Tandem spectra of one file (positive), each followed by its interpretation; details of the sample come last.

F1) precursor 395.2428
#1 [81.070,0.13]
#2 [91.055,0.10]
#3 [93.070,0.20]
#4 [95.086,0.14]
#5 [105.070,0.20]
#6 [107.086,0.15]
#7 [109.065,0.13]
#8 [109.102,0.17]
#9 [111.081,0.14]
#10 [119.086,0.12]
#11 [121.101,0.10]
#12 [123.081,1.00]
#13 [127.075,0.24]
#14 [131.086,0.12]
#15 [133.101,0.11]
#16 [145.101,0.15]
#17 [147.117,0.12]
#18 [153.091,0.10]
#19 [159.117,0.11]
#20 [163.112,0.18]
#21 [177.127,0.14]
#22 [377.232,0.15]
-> Likely formula C22H34O6 ([M+H]+, ion C22H35O6+). It comes off at 538 s.
Annotated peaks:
m/z 377.232 C22H33O5+ (loss of H2O)
m/z 177.127 C12H17O+
m/z 163.112 C11H15O+
m/z 159.117 C12H15+
m/z 153.091 C9H13O2+
m/z 147.117 C11H15+
m/z 127.075 C7H11O2+
m/z 119.086 C9H11+
m/z 111.081 C7H11O+
m/z 109.102 C8H13+
m/z 109.065 C7H9O+
m/z 107.086 C8H11+
m/z 105.070 C8H9+
m/z 95.086 C7H11+
m/z 93.070 C7H9+
m/z 91.055 C7H7+
m/z 81.070 C6H9+

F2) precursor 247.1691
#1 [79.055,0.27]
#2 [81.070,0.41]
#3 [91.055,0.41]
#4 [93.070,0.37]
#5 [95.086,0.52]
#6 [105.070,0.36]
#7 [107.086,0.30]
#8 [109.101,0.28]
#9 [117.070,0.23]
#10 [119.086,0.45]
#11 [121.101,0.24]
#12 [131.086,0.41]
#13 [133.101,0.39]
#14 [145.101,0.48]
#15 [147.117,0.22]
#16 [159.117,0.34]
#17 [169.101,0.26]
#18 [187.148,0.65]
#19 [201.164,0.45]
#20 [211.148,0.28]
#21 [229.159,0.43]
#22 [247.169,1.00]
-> Composition C16H23O2+; not identified further. It comes off at 541 s.
Annotated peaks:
m/z 247.169 precursor
m/z 229.159 C16H21O+ (loss of H2O)
m/z 211.148 C16H19+ (loss of 2 H2O)
m/z 201.164 C15H21+ (loss of CH2O2)
m/z 187.148 C14H19+ (loss of C2H4O2)
m/z 169.101 C13H13+ (loss of C3H10O2)
m/z 159.117 C12H15+ (loss of C4H8O2)
m/z 147.117 C11H15+
m/z 119.086 C9H11+
m/z 117.070 C9H9+
m/z 109.101 C8H13+
m/z 107.086 C8H11+
m/z 105.070 C8H9+
m/z 95.086 C7H11+
m/z 93.070 C7H9+
m/z 91.055 C7H7+
m/z 81.070 C6H9+
m/z 79.055 C6H7+

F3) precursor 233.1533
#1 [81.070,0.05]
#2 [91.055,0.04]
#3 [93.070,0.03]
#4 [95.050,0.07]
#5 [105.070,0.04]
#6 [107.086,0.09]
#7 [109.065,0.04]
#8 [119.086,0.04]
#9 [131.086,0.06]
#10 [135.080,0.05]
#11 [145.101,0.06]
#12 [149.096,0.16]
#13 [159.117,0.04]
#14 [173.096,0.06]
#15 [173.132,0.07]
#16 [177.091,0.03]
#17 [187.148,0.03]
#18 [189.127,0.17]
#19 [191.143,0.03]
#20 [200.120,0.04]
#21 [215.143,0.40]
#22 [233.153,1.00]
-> Composition C15H21O2+; not identified further. Class: Prenol lipids. It comes off at 542 s.
Annotated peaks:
m/z 233.153 precursor
m/z 215.143 C15H19O+ (loss of H2O)
m/z 191.143 C13H19O+ (loss of C2H2O)
m/z 189.127 C13H17O+ (loss of C2H4O)
m/z 187.148 C14H19+ (loss of CH2O2)
m/z 177.091 C11H13O2+ (loss of C4H8)
m/z 173.132 C13H17+ (loss of C2H4O2)
m/z 173.096 C12H13O+ (loss of C3H8O)
m/z 159.117 C12H15+ (loss of C3H6O2)
m/z 149.096 C10H13O+ (loss of C5H8O)
m/z 135.080 C9H11O+ (loss of C6H10O)
m/z 119.086 C9H11+
m/z 109.065 C7H9O+
m/z 107.086 C8H11+
m/z 105.070 C8H9+
m/z 95.050 C6H7O+
m/z 93.070 C7H9+
m/z 91.055 C7H7+
m/z 81.070 C6H9+

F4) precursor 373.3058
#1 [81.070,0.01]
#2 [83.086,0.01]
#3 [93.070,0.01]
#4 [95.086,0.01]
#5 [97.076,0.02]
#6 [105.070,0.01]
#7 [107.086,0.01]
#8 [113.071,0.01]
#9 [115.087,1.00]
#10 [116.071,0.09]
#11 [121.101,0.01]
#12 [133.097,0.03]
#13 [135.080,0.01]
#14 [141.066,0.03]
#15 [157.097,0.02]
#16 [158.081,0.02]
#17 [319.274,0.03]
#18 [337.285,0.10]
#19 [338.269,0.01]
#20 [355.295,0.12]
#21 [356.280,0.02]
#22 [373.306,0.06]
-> Likely formula C20H40N2O4 ([M+H]+, ion C20H41N2O4+). Class: Carboxylic acids and derivatives. It comes off at 543 s.
Annotated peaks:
m/z 373.306 precursor
m/z 355.295 C20H39N2O3+ (loss of H2O)
m/z 337.285 C20H37N2O2+ (loss of 2 H2O)
m/z 116.071 C5H10NO2+
m/z 115.087 C5H11N2O+

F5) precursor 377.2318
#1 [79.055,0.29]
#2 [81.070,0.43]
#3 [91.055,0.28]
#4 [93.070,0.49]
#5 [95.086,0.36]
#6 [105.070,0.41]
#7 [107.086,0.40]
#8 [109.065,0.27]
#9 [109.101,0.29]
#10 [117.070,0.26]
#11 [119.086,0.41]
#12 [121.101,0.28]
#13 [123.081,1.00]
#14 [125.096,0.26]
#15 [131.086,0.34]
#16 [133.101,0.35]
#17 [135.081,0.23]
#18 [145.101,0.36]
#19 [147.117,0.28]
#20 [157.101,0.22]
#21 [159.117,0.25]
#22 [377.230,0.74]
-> Not annotated. It comes off at 544 s.

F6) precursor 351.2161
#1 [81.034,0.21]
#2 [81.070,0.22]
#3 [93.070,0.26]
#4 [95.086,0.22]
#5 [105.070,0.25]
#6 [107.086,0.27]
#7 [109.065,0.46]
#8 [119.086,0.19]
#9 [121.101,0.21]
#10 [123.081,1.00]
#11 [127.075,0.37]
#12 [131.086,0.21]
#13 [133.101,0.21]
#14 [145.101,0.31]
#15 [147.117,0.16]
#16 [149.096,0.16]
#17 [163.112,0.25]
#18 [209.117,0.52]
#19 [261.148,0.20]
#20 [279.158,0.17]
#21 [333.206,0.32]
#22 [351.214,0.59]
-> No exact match. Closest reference: FA 18:2;O3 ([M+H-2H2O]+ 293.2111), shifted by +58.0055 (+C2H2O2). That gives C20H31O5+. The scaffold is a hypothesis. It comes off at 547 s.
Annotated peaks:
m/z 351.214 precursor
m/z 333.206 C20H29O4+ (loss of H2O)
m/z 209.117 C12H17O3+
m/z 163.112 C11H15O+
m/z 149.096 C10H13O+
m/z 147.117 C11H15+
m/z 127.075 C7H11O2+
m/z 119.086 C9H11+
m/z 109.065 C7H9O+
m/z 107.086 C8H11+
m/z 105.070 C8H9+
m/z 95.086 C7H11+
m/z 93.070 C7H9+
m/z 81.070 C6H9+

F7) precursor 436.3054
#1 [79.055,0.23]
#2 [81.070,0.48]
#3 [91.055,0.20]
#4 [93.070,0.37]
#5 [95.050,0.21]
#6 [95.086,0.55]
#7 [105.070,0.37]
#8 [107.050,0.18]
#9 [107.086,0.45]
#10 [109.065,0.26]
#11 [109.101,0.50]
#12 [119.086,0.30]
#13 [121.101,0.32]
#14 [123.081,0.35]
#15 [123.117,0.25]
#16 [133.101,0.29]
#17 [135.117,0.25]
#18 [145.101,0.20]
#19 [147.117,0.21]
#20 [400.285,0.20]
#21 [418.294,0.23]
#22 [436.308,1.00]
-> Composition C25H42NO5+; not identified further. It comes off at 549 s.
Annotated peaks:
m/z 436.308 precursor
m/z 418.294 C25H40NO4+ (loss of H2O)
m/z 400.285 C25H38NO3+ (loss of 2 H2O)
m/z 147.117 C11H15+
m/z 135.117 C10H15+
m/z 123.117 C9H15+
m/z 119.086 C9H11+
m/z 109.101 C8H13+
m/z 109.065 C7H9O+
m/z 107.086 C8H11+
m/z 107.050 C7H7O+
m/z 105.070 C8H9+
m/z 95.086 C7H11+
m/z 95.050 C6H7O+
m/z 93.070 C7H9+
m/z 91.055 C7H7+
m/z 81.070 C6H9+
m/z 79.055 C6H7+

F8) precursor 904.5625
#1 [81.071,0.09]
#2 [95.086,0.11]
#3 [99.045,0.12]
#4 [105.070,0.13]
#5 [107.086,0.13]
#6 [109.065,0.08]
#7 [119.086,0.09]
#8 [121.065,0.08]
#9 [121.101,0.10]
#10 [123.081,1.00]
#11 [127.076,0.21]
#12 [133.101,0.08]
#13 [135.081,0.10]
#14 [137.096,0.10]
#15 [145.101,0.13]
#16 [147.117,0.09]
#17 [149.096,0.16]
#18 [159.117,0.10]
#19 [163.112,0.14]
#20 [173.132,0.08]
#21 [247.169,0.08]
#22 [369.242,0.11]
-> Likely formula C46H78O16 ([M+NH4]+, ion C46H82NO16+). It comes off at 554 s.
Annotated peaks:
m/z 369.242 C24H33O3+
m/z 247.169 C16H23O2+
m/z 173.132 C13H17+
m/z 163.112 C11H15O+
m/z 159.117 C12H15+
m/z 149.096 C10H13O+
m/z 147.117 C11H15+
m/z 137.096 C9H13O+
m/z 135.081 C9H11O+
m/z 127.076 C7H11O2+
m/z 121.065 C8H9O+
m/z 119.086 C9H11+
m/z 109.065 C7H9O+
m/z 107.086 C8H11+
m/z 105.070 C8H9+
m/z 99.045 C5H7O2+
m/z 95.086 C7H11+
m/z 81.071 C6H9+

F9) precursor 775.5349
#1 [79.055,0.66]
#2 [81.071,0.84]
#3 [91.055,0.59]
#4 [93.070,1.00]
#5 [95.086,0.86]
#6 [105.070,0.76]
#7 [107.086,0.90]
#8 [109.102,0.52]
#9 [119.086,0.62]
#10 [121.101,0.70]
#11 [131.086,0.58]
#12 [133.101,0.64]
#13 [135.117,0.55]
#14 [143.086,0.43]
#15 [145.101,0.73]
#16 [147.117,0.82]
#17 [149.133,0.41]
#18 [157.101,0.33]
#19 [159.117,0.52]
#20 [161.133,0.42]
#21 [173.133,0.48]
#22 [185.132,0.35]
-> Composition C45H75O10+; not identified further. It comes off at 560 s.
Annotated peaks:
m/z 185.132 C14H17+
m/z 173.133 C13H17+
m/z 161.133 C12H17+
m/z 159.117 C12H15+
m/z 157.101 C12H13+
m/z 149.133 C11H17+
m/z 147.117 C11H15+
m/z 143.086 C11H11+
m/z 135.117 C10H15+
m/z 119.086 C9H11+
m/z 109.102 C8H13+
m/z 107.086 C8H11+
m/z 105.070 C8H9+
m/z 95.086 C7H11+
m/z 93.070 C7H9+
m/z 91.055 C7H7+
m/z 81.071 C6H9+
m/z 79.055 C6H7+

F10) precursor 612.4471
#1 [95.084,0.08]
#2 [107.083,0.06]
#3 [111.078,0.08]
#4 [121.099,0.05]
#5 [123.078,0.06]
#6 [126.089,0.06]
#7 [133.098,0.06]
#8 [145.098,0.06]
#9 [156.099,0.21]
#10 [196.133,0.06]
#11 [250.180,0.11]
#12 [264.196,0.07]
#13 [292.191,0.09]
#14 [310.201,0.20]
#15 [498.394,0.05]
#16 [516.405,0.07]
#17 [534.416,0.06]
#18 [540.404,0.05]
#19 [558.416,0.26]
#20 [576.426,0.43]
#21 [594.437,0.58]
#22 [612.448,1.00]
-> Composition C34H62NO8+; not identified further. It comes off at 560 s.
Annotated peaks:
m/z 612.448 precursor
m/z 594.437 C34H60NO7+ (loss of H2O)
m/z 576.426 C34H58NO6+ (loss of 2 H2O)
m/z 558.416 C34H56NO5+ (loss of 3 H2O)
m/z 540.404 C34H54NO4+ (loss of H8O4)
m/z 534.416 C32H56NO5+ (loss of C2H6O3)
m/z 516.405 C32H54NO4+ (loss of C2H8O4)
m/z 498.394 C32H52NO3+
m/z 310.201 C17H28NO4+
m/z 292.191 C17H26NO3+
m/z 264.196 C16H26NO2+
m/z 250.180 C15H24NO2+
m/z 196.133 C11H18NO2+

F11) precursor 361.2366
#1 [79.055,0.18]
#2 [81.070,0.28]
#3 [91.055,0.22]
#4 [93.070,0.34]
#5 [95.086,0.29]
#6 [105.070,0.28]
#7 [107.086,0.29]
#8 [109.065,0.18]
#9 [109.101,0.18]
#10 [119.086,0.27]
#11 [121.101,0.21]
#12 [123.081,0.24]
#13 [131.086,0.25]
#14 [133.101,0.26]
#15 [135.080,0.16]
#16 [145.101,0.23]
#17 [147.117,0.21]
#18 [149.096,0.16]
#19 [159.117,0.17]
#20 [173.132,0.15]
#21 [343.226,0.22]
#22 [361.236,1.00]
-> No annotation. It comes off at 563 s.

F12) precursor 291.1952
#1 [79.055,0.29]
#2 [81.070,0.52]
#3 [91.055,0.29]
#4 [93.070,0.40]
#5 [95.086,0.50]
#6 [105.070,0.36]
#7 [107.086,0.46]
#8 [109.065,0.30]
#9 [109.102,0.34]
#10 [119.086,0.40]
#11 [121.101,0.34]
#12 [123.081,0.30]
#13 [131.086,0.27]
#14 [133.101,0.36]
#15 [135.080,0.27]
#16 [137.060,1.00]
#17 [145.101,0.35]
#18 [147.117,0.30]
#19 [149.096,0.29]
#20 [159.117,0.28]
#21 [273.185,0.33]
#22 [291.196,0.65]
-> Level 3: related to the [M+H-H2O]+ ion of FA 18:4+1O, CCC=CCC1C(=O)C=CC1CCCCCCCC(=O)O, with +O (+15.9949 Da). That gives C18H27O3+. Treat the relationship as a lead only. It comes off at 564 s.
Annotated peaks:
m/z 291.196 precursor
m/z 273.185 C18H25O2+ (loss of H2O)
m/z 159.117 C12H15+
m/z 149.096 C10H13O+
m/z 147.117 C11H15+
m/z 137.060 C8H9O2+
m/z 135.080 C9H11O+
m/z 119.086 C9H11+
m/z 109.102 C8H13+
m/z 109.065 C7H9O+
m/z 107.086 C8H11+
m/z 105.070 C8H9+
m/z 95.086 C7H11+
m/z 93.070 C7H9+
m/z 91.055 C7H7+
m/z 81.070 C6H9+
m/z 79.055 C6H7+

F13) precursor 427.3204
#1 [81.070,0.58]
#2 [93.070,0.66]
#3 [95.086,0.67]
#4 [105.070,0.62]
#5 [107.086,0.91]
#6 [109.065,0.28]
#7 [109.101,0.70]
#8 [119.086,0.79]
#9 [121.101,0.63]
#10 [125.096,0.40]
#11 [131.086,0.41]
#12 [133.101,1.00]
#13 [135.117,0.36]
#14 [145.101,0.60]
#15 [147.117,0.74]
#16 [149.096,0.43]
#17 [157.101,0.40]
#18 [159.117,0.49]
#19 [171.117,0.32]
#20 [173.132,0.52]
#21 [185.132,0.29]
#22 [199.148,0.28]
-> Composition C28H43O3+; not identified further. It comes off at 564 s.
Annotated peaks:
m/z 199.148 C15H19+
m/z 185.132 C14H17+
m/z 173.132 C13H17+
m/z 171.117 C13H15+
m/z 159.117 C12H15+
m/z 157.101 C12H13+
m/z 149.096 C10H13O+
m/z 147.117 C11H15+
m/z 135.117 C10H15+
m/z 125.096 C8H13O+
m/z 119.086 C9H11+
m/z 109.101 C8H13+
m/z 109.065 C7H9O+
m/z 107.086 C8H11+
m/z 105.070 C8H9+
m/z 95.086 C7H11+
m/z 93.070 C7H9+
m/z 81.070 C6H9+

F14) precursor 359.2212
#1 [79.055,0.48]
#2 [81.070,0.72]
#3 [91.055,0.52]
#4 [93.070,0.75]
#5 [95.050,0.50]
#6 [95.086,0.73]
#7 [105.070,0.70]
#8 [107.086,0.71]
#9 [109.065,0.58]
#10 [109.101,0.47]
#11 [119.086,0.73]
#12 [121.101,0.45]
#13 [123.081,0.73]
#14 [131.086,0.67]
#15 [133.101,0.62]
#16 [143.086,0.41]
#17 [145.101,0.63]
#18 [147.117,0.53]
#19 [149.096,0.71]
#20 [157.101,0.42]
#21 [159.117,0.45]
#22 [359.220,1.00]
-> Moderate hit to Canrenoic acid, CC12CCC(=O)C=C1C=CC1C2CCC2(C)C1CCC2(O)CCC(=O)O; C22H30O4 as [M+H]+. The formula is firmer than the structure. Class: Steroids and steroid derivatives. It comes off at 565 s.
Annotated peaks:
m/z 359.220 precursor
m/z 159.117 C12H15+
m/z 157.101 C12H13+
m/z 149.096 C10H13O+
m/z 147.117 C11H15+
m/z 143.086 C11H11+
m/z 119.086 C9H11+
m/z 109.065 C7H9O+
m/z 107.086 C8H11+
m/z 105.070 C8H9+
m/z 95.086 C7H11+
m/z 95.050 C6H7O+
m/z 93.070 C7H9+
m/z 91.055 C7H7+
m/z 81.070 C6H9+
m/z 79.055 C6H7+

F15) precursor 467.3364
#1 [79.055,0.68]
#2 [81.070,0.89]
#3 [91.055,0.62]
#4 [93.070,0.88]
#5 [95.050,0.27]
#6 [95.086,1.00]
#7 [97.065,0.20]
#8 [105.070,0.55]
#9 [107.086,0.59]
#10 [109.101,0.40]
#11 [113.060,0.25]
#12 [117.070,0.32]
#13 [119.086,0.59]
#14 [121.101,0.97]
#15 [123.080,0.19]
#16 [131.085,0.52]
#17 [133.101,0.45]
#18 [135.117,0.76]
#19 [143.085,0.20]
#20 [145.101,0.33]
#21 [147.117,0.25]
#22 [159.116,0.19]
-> Composition C27H47O6+; not identified further. Another ion of the same compound would help confirm this. It comes off at 566 s.
Annotated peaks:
m/z 159.116 C12H15+
m/z 147.117 C11H15+
m/z 143.085 C11H11+
m/z 135.117 C10H15+
m/z 119.086 C9H11+
m/z 117.070 C9H9+
m/z 113.060 C6H9O2+
m/z 109.101 C8H13+
m/z 107.086 C8H11+
m/z 105.070 C8H9+
m/z 97.065 C6H9O+
m/z 95.086 C7H11+
m/z 95.050 C6H7O+
m/z 93.070 C7H9+
m/z 91.055 C7H7+
m/z 81.070 C6H9+
m/z 79.055 C6H7+

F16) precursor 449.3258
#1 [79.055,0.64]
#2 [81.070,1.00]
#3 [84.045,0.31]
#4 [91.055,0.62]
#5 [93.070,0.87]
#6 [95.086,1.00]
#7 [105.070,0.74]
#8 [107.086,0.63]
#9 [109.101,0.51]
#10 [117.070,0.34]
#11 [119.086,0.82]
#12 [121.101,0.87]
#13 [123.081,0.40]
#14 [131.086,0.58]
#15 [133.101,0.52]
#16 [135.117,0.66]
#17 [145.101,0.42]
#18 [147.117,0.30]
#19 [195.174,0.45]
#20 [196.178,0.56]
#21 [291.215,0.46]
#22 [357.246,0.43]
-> Composition C27H45O5+; not identified further. It comes off at 567 s.
Annotated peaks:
m/z 195.174 C13H23O+
m/z 147.117 C11H15+
m/z 135.117 C10H15+
m/z 119.086 C9H11+
m/z 117.070 C9H9+
m/z 109.101 C8H13+
m/z 107.086 C8H11+
m/z 105.070 C8H9+
m/z 95.086 C7H11+
m/z 93.070 C7H9+
m/z 91.055 C7H7+
m/z 81.070 C6H9+
m/z 79.055 C6H7+

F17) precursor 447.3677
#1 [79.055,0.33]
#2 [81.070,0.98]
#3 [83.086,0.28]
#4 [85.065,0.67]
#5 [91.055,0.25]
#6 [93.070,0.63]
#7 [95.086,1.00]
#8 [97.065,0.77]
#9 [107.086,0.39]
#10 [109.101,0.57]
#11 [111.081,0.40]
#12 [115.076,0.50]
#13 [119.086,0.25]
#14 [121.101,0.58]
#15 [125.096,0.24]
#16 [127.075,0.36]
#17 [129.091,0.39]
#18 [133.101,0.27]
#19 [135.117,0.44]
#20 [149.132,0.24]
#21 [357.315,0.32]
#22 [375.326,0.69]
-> Likely formula C25H50O6 ([M+H]+, ion C25H51O6+). It comes off at 570 s.
Annotated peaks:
m/z 375.326 C25H43O2+ (loss of H8O4)
m/z 357.315 C25H41O+ (loss of H10O5)
m/z 149.132 C11H17+
m/z 135.117 C10H15+
m/z 129.091 C7H13O2+
m/z 127.075 C7H11O2+
m/z 125.096 C8H13O+
m/z 119.086 C9H11+
m/z 115.076 C6H11O2+
m/z 111.081 C7H11O+
m/z 109.101 C8H13+
m/z 107.086 C8H11+
m/z 97.065 C6H9O+
m/z 95.086 C7H11+
m/z 93.070 C7H9+
m/z 91.055 C7H7+
m/z 85.065 C5H9O+
m/z 83.086 C6H11+
m/z 81.070 C6H9+
m/z 79.055 C6H7+

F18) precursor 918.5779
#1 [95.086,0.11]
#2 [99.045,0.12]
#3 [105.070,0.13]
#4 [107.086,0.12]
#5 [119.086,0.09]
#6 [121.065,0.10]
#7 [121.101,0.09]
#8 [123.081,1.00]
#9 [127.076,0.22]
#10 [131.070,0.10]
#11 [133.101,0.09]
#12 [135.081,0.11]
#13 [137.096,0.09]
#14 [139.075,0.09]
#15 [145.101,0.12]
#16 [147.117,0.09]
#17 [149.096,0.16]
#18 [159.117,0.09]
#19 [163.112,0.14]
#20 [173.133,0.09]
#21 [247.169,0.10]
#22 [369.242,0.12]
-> Likely formula C47H80O16 ([M+NH4]+, ion C47H84NO16+). It comes off at 572 s.
Annotated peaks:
m/z 369.242 C24H33O3+
m/z 247.169 C16H23O2+
m/z 173.133 C13H17+
m/z 163.112 C11H15O+
m/z 159.117 C12H15+
m/z 149.096 C10H13O+
m/z 147.117 C11H15+
m/z 139.075 C8H11O2+
m/z 137.096 C9H13O+
m/z 135.081 C9H11O+
m/z 131.070 C6H11O3+
m/z 127.076 C7H11O2+
m/z 121.065 C8H9O+
m/z 119.086 C9H11+
m/z 107.086 C8H11+
m/z 105.070 C8H9+
m/z 99.045 C5H7O2+
m/z 95.086 C7H11+

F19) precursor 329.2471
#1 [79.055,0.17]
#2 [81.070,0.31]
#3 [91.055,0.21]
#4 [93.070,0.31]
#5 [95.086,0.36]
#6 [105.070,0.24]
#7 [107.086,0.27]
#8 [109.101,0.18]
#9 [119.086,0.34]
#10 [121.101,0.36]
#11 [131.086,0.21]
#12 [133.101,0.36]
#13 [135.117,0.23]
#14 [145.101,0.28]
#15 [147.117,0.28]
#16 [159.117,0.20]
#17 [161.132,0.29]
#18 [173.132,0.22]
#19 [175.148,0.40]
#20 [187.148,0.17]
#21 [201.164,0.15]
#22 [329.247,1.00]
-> Composition C22H33O2+; not identified further. Class: Fatty Acyls. It comes off at 575 s.
Annotated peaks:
m/z 329.247 precursor
m/z 201.164 C15H21+
m/z 187.148 C14H19+
m/z 175.148 C13H19+
m/z 173.132 C13H17+
m/z 161.132 C12H17+
m/z 159.117 C12H15+
m/z 147.117 C11H15+
m/z 135.117 C10H15+
m/z 119.086 C9H11+
m/z 109.101 C8H13+
m/z 107.086 C8H11+
m/z 105.070 C8H9+
m/z 95.086 C7H11+
m/z 93.070 C7H9+
m/z 91.055 C7H7+
m/z 81.070 C6H9+
m/z 79.055 C6H7+

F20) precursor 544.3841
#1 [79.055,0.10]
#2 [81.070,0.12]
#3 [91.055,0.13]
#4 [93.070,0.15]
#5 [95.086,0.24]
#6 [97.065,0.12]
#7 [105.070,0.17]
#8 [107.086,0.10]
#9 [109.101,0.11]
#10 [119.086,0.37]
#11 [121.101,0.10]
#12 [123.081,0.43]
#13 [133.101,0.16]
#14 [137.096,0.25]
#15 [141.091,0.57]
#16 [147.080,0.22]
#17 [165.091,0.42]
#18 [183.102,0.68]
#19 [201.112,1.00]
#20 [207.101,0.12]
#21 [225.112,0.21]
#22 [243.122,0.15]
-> Likely formula C29H50O8 ([M+NH4]+, ion C29H54NO8+). It comes off at 576 s.
Annotated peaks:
m/z 243.122 C12H19O5+
m/z 225.112 C12H17O4+
m/z 207.101 C12H15O3+
m/z 201.112 C10H17O4+
m/z 183.102 C10H15O3+
m/z 165.091 C10H13O2+
m/z 147.080 C10H11O+
m/z 141.091 C8H13O2+
m/z 137.096 C9H13O+
m/z 119.086 C9H11+
m/z 109.101 C8H13+
m/z 107.086 C8H11+
m/z 105.070 C8H9+
m/z 97.065 C6H9O+
m/z 95.086 C7H11+
m/z 93.070 C7H9+
m/z 91.055 C7H7+
m/z 81.070 C6H9+
m/z 79.055 C6H7+

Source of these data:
Source given for the study: environmental samples
Acquired on: Q Exactive
Sample: setting: sea foam; extract: PPL solid-phase extraction; material: seawater dissolved organic matter
Title: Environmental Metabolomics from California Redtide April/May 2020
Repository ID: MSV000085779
